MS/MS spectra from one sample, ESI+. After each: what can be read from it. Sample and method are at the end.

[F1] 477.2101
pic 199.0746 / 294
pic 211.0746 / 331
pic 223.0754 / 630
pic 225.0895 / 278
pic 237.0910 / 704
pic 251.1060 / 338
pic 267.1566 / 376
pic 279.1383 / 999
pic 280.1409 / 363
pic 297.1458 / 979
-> C25H33O9+; most likely C25H32O9 as [M+H]+. No structure assigned. Retention 4.1 min.
Annotated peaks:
- 199.0746: C13H11O2+
- 211.0746: C14H11O2+
- 223.0754: C15H11O2+
- 225.0895: C15H13O2+
- 237.0910: C16H13O2+
- 251.1060: C17H15O2+
- 279.1383: C19H19O2+

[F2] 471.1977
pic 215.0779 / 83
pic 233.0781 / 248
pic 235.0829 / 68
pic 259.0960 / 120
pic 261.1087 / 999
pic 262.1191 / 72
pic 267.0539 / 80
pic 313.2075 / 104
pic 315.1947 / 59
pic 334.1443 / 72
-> The ion is C24H32NaO8+. Retention 5.3 min.
Annotated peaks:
- 233.0781: C11H14NaO4+
- 259.0960: C15H15O4+
- 261.1087: C13H18NaO4+
- 315.1947: C20H27O3+

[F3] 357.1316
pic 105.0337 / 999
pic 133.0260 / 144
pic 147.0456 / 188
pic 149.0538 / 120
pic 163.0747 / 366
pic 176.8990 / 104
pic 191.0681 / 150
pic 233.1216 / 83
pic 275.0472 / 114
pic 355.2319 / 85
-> The ion is C20H21O6+. Retention 6.0 min.
Annotated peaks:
- 105.0337: C7H5O+
- 163.0747: C10H11O2+

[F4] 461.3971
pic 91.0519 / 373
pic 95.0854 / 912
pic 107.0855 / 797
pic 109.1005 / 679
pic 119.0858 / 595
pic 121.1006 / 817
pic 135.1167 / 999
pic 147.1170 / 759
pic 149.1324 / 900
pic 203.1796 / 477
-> C30H53O3+; most likely C30H52O3 as [M+H]+. No structure assigned. Retention 9.9 min.
Annotated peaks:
- 95.0854: C7H11+
- 107.0855: C8H11+
- 109.1005: C8H13+
- 119.0858: C9H11+
- 121.1006: C9H13+
- 135.1167: C10H15+
- 147.1170: C11H15+
- 149.1324: C11H17+
- 203.1796: C15H23+

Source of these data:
Organism or sample type: Homo sapiens
Mass spectrometer: maXis
Study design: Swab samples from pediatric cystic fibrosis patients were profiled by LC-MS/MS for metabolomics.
Clinical group: pediatric cystic fibrosis
Method: maXis LC-MS/MS
Data set: Pediatric CF samples
MassIVE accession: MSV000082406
